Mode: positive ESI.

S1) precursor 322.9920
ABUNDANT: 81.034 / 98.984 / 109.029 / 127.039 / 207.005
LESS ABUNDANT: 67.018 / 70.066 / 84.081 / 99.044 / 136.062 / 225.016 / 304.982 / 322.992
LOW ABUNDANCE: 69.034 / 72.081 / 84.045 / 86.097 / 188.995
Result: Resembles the [M+H]+ spectrum of Inositol 3,4-bisphosphate (O=P(O)(O)OC1C(O)C(O)C(O)C(O)C1OP(=O)(O)O, m/z 341.0033); the precursor differs by -H2O. Ion formula C6H13O11P2+. The scaffold is a hypothesis. Eluted at 1.3 min.
Assigned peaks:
81.034 C5H5O+
98.984 H4O4P+
99.044 C5H7O2+
109.029 C6H5O2+
127.039 C6H7O3+
225.016 C6H10O7P+
304.982 C6H11O10P2+
322.992 precursor

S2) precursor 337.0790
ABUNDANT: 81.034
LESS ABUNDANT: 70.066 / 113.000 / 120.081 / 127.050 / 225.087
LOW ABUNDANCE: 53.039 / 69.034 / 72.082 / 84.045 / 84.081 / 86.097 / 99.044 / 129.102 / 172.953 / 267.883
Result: C11H18N2O8P+; most likely C11H17N2O8P as [M+H]+. No structure assigned. Eluted at 0.9 min.
Chance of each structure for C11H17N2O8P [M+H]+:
COP(=O)(O)OC1CC(n2cc(C)c(=O)[nH]c2=O)OC1CO 45%
Cc1cn(C2CC(OCP(=O)(O)O)C(CO)O2)c(=O)[nH]c1=O 3%
not listed 52%
Assigned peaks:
69.034 C4H5O+
70.066 C4H8N+
81.034 C5H5O+
84.081 C5H10N+
99.044 C5H7O2+
113.000 CH6O4P+
120.081 C8H10N+
127.050 C5H7N2O2+
225.087 C10H13N2O4+

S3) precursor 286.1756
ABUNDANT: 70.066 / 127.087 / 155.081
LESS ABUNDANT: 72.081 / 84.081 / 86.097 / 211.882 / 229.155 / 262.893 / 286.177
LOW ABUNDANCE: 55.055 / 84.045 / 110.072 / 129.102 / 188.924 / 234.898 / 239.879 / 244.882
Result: C13H24N3O4+; most likely C13H23N3O4 as [M+H]+. No structure assigned. Eluted at 1.9 min.
Chance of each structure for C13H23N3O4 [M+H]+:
Gly-Pro-Ile, CCC(C)C(NC(=O)C1CCCN1C(=O)CN)C(=O)O 16%
Gly-Pro-Leu, CC(C)CC(NC(=O)C1CCCN1C(=O)CN)C(=O)O 10%
not listed 74%
Assigned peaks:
70.066 C4H8N+
72.081 C4H10N+
84.081 C5H10N+
86.097 C5H12N+
127.087 C6H11N2O+
155.081 C7H11N2O2+
229.155 C11H21N2O3+
286.177 precursor

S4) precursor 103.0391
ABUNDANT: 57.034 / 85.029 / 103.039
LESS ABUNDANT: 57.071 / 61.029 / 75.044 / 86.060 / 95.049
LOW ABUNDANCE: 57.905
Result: C4H7O3+; most likely C4H6O3 as [M+H]+. No structure assigned. Eluted at 0.1 min.
Chance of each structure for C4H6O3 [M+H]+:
2-Oxobutyric acid, CCC(=O)C(=O)O 12%
3-hydroxy-2-methoxyprop-2-enal, COC(C=O)=CO 10%
Methyl pyruvate, COC(=O)C(C)=O 5%
Acetoacetic acid, CC(=O)CC(=O)O 4%
not listed 69%
Assigned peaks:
57.034 C3H5O+
61.029 C2H5O2+
75.044 C3H7O2+
85.029 C4H5O2+
103.039 precursor

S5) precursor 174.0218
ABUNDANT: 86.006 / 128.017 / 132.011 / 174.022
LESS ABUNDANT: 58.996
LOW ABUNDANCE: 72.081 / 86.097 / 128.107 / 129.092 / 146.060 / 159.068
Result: C6H8NO3S+; most likely C6H7NO3S as [M+H]+. No structure assigned. Eluted at 1.5 min.
Chance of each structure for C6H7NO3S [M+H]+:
CC(=O)C1=NC(C(=O)O)CS1 (in silico) 21%
7-oxo-4-thia-1-azabicyclo[3.2.0]heptane-2-carboxylic acid, O=C(O)C1CSC2CC(=O)N21 7%
not listed 72%
Assigned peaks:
58.996 C2H3S+
86.006 C3H4NS+
128.017 C5H6NOS+
132.011 C4H6NO2S+
174.022 precursor

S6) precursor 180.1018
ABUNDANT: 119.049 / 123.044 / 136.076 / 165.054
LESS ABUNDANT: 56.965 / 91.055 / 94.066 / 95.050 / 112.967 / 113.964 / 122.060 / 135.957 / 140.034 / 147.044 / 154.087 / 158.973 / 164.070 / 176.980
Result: Ion formula C10H14NO2+; adduct and structure open. Eluted at 1.5 min.
Assigned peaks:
91.055 C7H7+
94.066 C6H8N+
95.050 C6H7O+
119.049 C8H7O+
122.060 C7H8NO+
123.044 C7H7O2+
136.076 C8H10NO+
154.087 C8H12NO2+
164.070 C9H10NO2+

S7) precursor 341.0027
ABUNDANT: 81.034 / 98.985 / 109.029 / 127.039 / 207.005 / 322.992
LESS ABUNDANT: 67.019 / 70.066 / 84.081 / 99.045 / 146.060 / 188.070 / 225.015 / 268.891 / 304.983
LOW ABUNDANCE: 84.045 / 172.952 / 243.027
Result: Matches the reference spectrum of Fosfructose. Formula C6H14O12P2, ion [M+H]+, structure O=P(O)(O)OCC1OC(O)(COP(=O)(O)O)C(O)C1O. Stereochemistry is not determined. Eluted at 0.8 min.
Assigned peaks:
67.019 C4H3O+
81.034 C5H5O+
98.985 H4O4P+
99.045 C5H7O2+
109.029 C6H5O2+
127.039 C6H7O3+
304.983 C6H11O10P2+
322.992 C6H13O11P2+

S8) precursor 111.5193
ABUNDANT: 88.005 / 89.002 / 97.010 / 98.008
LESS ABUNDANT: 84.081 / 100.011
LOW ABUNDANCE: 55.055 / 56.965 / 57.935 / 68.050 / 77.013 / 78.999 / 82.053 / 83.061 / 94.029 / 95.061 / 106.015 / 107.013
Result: No confident match or formula. Eluted at 1.9 min.

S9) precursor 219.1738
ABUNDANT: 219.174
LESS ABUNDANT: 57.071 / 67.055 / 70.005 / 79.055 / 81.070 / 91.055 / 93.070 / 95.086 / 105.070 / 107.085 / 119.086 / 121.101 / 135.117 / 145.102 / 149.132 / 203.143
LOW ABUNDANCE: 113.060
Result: Ion formula C15H23O+; adduct and structure open. Eluted at 0.1 min.
Assigned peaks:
57.071 C4H9+
67.055 C5H7+
79.055 C6H7+
81.070 C6H9+
91.055 C7H7+
93.070 C7H9+
95.086 C7H11+
105.070 C8H9+
107.085 C8H11+
119.086 C9H11+
121.101 C9H13+
135.117 C10H15+
145.102 C11H13+
149.132 C11H17+
203.143 C14H19O+
219.174 precursor

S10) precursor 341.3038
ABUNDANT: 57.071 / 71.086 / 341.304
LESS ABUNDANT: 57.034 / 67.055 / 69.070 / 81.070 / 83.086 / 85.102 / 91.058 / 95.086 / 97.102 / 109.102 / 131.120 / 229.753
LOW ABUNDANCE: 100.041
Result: Ion formula C21H41O3+; adduct and structure open. Likely class: Glycerolipids. Eluted at 0.1 min.
Assigned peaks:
57.034 C3H5O+
57.071 C4H9+
67.055 C5H7+
69.070 C5H9+
71.086 C5H11+
81.070 C6H9+
83.086 C6H11+
85.102 C6H13+
95.086 C7H11+
97.102 C7H13+
109.102 C8H13+
341.304 precursor

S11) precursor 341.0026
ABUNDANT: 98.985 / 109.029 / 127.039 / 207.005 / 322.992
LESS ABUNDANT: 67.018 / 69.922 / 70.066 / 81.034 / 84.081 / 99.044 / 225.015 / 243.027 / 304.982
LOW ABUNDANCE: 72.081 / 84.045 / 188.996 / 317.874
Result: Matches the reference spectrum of Fosfructose. Formula C6H14O12P2, ion [M+H]+, structure O=P(O)(O)OCC1OC(O)(COP(=O)(O)O)C(O)C1O. Regioisomers cannot be ruled out by MS2. Eluted at 1.3 min.
Assigned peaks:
67.018 C4H3O+
81.034 C5H5O+
98.985 H4O4P+
99.044 C5H7O2+
109.029 C6H5O2+
127.039 C6H7O3+
304.982 C6H11O10P2+
322.992 C6H13O11P2+

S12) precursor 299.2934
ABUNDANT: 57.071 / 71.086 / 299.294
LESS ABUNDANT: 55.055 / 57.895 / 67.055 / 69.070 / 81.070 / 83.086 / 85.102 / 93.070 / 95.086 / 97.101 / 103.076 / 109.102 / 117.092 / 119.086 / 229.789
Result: C19H39O2+; most likely C19H38O2 as [M+H]+. No structure assigned. Eluted at 0.1 min.
Assigned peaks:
55.055 C4H7+
57.071 C4H9+
67.055 C5H7+
69.070 C5H9+
71.086 C5H11+
81.070 C6H9+
83.086 C6H11+
85.102 C6H13+
93.070 C7H9+
95.086 C7H11+
97.101 C7H13+
103.076 C5H11O2+
109.102 C8H13+
117.092 C6H13O2+
299.294 precursor

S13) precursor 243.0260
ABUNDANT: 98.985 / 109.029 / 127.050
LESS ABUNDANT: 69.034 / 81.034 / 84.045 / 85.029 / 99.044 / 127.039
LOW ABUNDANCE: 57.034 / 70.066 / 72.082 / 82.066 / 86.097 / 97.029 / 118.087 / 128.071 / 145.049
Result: Ion formula C6H12O8P+; adduct and structure open. Likely class: Organooxygen compounds. Eluted at 0.6 min.
Assigned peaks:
69.034 C4H5O+
81.034 C5H5O+
85.029 C4H5O2+
97.029 C5H5O2+
98.985 H4O4P+
99.044 C5H7O2+
109.029 C6H5O2+
127.039 C6H7O3+

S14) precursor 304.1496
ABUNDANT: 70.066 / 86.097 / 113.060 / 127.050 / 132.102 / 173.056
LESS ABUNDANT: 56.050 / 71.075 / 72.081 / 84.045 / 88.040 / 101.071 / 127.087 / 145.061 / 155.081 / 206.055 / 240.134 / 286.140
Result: C12H22N3O6+; most likely C12H21N3O6 as [M+H]+. No structure assigned. Eluted at 0.8 min.
Chance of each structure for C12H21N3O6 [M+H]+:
Asp-Gly-Leu, CC(C)CC(NC(=O)CNC(=O)C(N)CC(=O)O)C(=O)O 7%
Gly-Asp-Leu, CC(C)CC(NC(=O)C(CC(=O)O)NC(=O)CN)C(=O)O 5%
not listed 88%
Assigned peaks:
56.050 C3H6N+
70.066 C4H8N+
72.081 C4H10N+
84.045 C4H6NO+
86.097 C5H12N+
88.040 C3H6NO2+
101.071 C4H9N2O+
113.060 C6H9O2+
127.050 C5H7N2O2+
127.087 C6H11N2O+
132.102 C6H14NO2+
145.061 C5H9N2O3+
155.081 C7H11N2O2+
173.056 C6H9N2O4+
240.134 C11H18N3O3+
286.140 C12H20N3O5+

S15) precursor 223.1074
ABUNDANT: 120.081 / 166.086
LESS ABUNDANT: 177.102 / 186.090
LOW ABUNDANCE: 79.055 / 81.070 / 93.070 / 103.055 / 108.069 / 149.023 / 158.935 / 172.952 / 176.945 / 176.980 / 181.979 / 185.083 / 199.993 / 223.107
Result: [M+H]+ of C11H14N2O3: Glycyl-phenylalanine, NCC(=O)NC(Cc1ccccc1)C(=O)O, or an isomer much like it. Likely class: Carboxylic acids and derivatives. Eluted at 1.0 min.
Chance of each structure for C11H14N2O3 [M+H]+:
Glycyl-phenylalanine, NCC(=O)NC(Cc1ccccc1)C(=O)O 90%
not listed 10%
Assigned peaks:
120.081 C8H10N+
166.086 C9H12NO2+
177.102 C10H13N2O+
223.107 precursor

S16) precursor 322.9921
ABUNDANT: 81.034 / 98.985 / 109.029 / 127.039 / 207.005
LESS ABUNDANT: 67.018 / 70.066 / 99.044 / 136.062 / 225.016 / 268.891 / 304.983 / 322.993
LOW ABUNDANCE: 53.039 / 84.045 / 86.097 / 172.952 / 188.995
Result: Ion formula C6H13O11P2+; adduct and structure open. Likely class: Organooxygen compounds. Eluted at 0.7 min.
Chance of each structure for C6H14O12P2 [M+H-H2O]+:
Fosfructose, O=P(O)(O)OCC1OC(O)(COP(=O)(O)O)C(O)C1O 30%
1,6-di-O-phosphono-fructose, O=C(COP(=O)(O)O)C(O)C(O)C(O)COP(=O)(O)O 7%
not listed 63%
Assigned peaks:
67.018 C4H3O+
81.034 C5H5O+
98.985 H4O4P+
99.044 C5H7O2+
109.029 C6H5O2+
127.039 C6H7O3+
225.016 C6H10O7P+
304.983 C6H11O10P2+
322.993 precursor

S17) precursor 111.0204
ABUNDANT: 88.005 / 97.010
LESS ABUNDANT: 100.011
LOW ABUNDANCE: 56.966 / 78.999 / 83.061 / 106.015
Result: No annotation. Eluted at 1.3 min.

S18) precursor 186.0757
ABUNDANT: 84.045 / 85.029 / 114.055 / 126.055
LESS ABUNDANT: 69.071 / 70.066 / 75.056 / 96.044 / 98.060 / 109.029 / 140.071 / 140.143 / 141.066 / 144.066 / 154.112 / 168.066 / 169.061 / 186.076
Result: Ion formula C8H12NO4+; adduct and structure open. Eluted at 0.1 min.
Assigned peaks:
69.071 C5H9+
70.066 C4H8N+
84.045 C4H6NO+
85.029 C4H5O2+
96.044 C5H6NO+
98.060 C5H8NO+
109.029 C6H5O2+
114.055 C5H8NO2+
126.055 C6H8NO2+
140.071 C7H10NO2+
144.066 C6H10NO3+
168.066 C8H10NO3+
186.076 precursor

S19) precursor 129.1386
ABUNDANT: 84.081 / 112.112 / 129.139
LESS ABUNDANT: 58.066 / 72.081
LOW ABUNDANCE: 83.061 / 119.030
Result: Ion formula C7H17N2+; adduct and structure open. Likely class: Organonitrogen compounds. Possibly formed in the source. Eluted at 0.3 min.
Assigned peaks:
58.066 C3H8N+
72.081 C4H10N+
84.081 C5H10N+
112.112 C7H14N+
129.139 precursor

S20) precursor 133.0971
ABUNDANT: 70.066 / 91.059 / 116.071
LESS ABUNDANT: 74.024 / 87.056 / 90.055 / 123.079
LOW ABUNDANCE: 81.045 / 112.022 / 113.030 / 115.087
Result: Ion formula C5H13N2O2+; adduct and structure open. Likely class: Carboxylic acids and derivatives. Eluted at 0.2 min.
Assigned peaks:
70.066 C4H8N+
74.024 C2H4NO2+
87.056 C3H7N2O+
90.055 C3H8NO2+
115.087 C5H11N2O+
116.071 C5H10NO2+

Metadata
Source: Golden Syrian hamster
Mass spectrometer: Q Exactive Plus
Material: spleen
Health: infected with Leishmania donovani
Treatment: antibiotics
Method: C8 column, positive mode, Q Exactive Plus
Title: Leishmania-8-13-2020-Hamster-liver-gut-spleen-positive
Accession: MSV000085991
